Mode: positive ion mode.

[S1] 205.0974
above 30% of base peak at m/z 146.0575,188.0700 [C11H10NO2+ loss of NH3].
5-30% at m/z 118.0609,132.0773,143.0702,144.0779,159.0898,189.0735,205.0975 [precursor].
below 5% at m/z 115.0498 [C4H7N2O2+ loss of C7H6],117.0541,130.0616,142.0621,170.0587 [C11H8NO+ loss of H2O + NH3].
Call: [M+H]+ of Tryptophan (C11H12N2O2); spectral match. NC(Cc1c[nH]c2ccccc12)C(=O)O The spectrum does not separate it from O=C(O)CNCc1c[nH]c2ccccc12. RT = 0.7 min

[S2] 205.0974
above 30% of base peak at m/z 146.0576,188.0703 [C11H10NO2+ loss of NH3].
5-30% at m/z 118.0609,132.0775,142.0624,143.0700,144.0780,159.0901 [C10H11N2+ loss of CH2O2],170.0586 [C11H8NO+ loss of H2O + NH3],189.0735,205.0973 [precursor].
below 5% at m/z 115.0495 [C4H7N2O2+ loss of C7H6],117.0538,130.0615.
Call: Putatively Tryptophan (C11H12N2O2, [M+H]+): NC(Cc1c[nH]c2ccccc12)C(=O)O Could also be O=C(O)CNCc1c[nH]c2ccccc12. RT = 0.8 min

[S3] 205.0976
above 30% of base peak at m/z 146.0575,188.0703 [C11H10NO2+ loss of NH3].
5-30% at m/z 118.0609,132.0775,143.0698,144.0780,159.0900 [C10H11N2+ loss of CH2O2],170.0590 [C11H8NO+ loss of H2O + NH3],189.0735,205.0975 [precursor].
below 5% at m/z 115.0499 [C4H7N2O2+ loss of C7H6],117.0537,130.0616,142.0622.
Call: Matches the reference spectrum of Tryptophan. Formula C11H12N2O2, ion [M+H]+, structure NC(Cc1c[nH]c2ccccc12)C(=O)O. Could also be O=C(O)CNCc1c[nH]c2ccccc12. RT = 0.8 min

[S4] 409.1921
above 30% of base peak at m/z 188.0701 [C11H10NO2+],205.0972.
5-30% at m/z 118.0607,144.0780,146.0571,170.0595 [C11H8NO+],189.0733,206.0997.
below 5% at m/z 130.0619,132.0770,142.0621 [C5H13KNO+],143.0698 [C7H11O3+],147.0603,159.0911 [C10H11N2+].
Call: Tentative: FA 11:1 amide of tryptophan (C22H30N2O3, [M+K]+). RT = 0.8 min

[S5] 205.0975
above 30% of base peak at m/z 146.0572,188.0704 [C11H10NO2+ loss of NH3].
5-30% at m/z 118.0608,132.0766,143.0711,144.0775,159.0895,170.0585 [C11H8NO+ loss of H2O + NH3],189.0728,205.0970 [precursor].
below 5% at m/z 115.0497 [C4H7N2O2+ loss of C7H6],117.0667 [C4H9N2O2+ loss of C7H4],130.0565,156.0802.
Call: Tryptophan, C11H12N2O2, [M+H]+, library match (level 2). SMILES NC(Cc1c[nH]c2ccccc12)C(=O)O Alternative with the same formula: O=C(O)CNCc1c[nH]c2ccccc12. Compound class: Organoheterocyclic compounds > Indoles and derivatives. RT = 0.9 min

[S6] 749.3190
above 30% of base peak at m/z 120.0768 [C3H10N3O2+],165.1012,276.1365,749.3198 [precursor].
5-30% at m/z 121.0800,147.0742,186.0890,199.0711,241.0859,328.1200,345.1585,457.1647,474.1997,603.2475.
Call: Ion C38H44F3N8O3S+; neutral C38H43F3N8O3S, RDBE 20; structure open. RT = 1.1 min

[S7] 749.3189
above 30% of base peak at m/z 120.0767 [C3H10N3O2+],165.1003,276.1346,749.3180 [precursor].
5-30% at m/z 84.0378,121.0813,130.0479,147.0742,171.0767,181.0602,186.0901,259.1112,328.1164,474.2014.
Call: C37H43F2N8O7+ fits the precursor and fragments; [M+H]+ of C37H42F2N8O7. Structure not assigned. RT = 1.1 min

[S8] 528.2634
above 30% of base peak at m/z 183.1321,217.0999,312.1669,318.1415,528.2629 [precursor].
5-30% at m/z 86.0824,171.0958,184.1339,211.1262 [C8H17F2N2O2+],218.1014,313.1709,319.1437,341.1935,510.2549 [C25H30F2N9O+ loss of H2O].
Call: Formula C25H31F2N9O2 ([M+H]+), rings plus double bonds: 14. No structure assigned. RT = 1.6 min

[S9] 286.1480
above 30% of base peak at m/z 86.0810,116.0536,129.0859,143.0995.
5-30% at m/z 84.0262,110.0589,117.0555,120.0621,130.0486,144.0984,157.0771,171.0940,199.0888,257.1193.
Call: Unknown. RT = 1.6 min

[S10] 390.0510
above 30% of base peak at m/z 120.0185,132.0118 [C4H6NO2S+],188.0506,273.0256,277.0210,390.0517 [precursor].
5-30% at m/z 86.0464,129.9987,143.0131,189.0574,231.0374,245.0450,274.0297,278.0198.
Call: Formula only (level 4): C18H10F3N3O2S, [M+H]+. RT = 3.0 min

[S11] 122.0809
above 30% of base peak at m/z 105.0555 [C4H9O3+ loss of NH3].
5-30% at m/z 122.0809 [precursor].
below 5% at m/z 77.0167,78.0322,79.0416,103.0432.
Call: Ion formula C4H12NO3+; adduct and structure open. Estimated probability 0.98. RT = 8.8 min

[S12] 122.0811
above 30% of base peak at m/z 105.0553 [C4H9O3+ loss of NH3].
5-30% at m/z 79.0391 [C2H7O3+ loss of C2H5N],106.0584,122.0813 [precursor].
below 5% at m/z 79.0143,103.0264,103.0515,105.0208,105.1227.
Call: Ion formula C4H12NO3+; adduct and structure open. Estimated probability 0.98. RT = 8.8 min

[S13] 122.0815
above 30% of base peak at m/z 105.0550 [C4H9O3+ loss of NH3],122.0823.
5-30% at m/z 103.0405,106.0592.
below 5% at m/z 78.0335,79.0390,83.0434,107.0561.
Call: Ion formula C4H12NO3+; adduct and structure open. Estimated probability 0.98. RT = 8.9 min

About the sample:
Organism listed for the study: Homo sapiens
Instrument: maXis
Sample metadata: method: C18 reverse phase, positive ESI, maXis Impact HD; strain: Staphylococcus epidermidis NIHLM001; material: culture supernatant; setting: aerobic; medium: tryptic soy broth; extract: SPE, 100% methanol elution
Title: HMP cultures full set
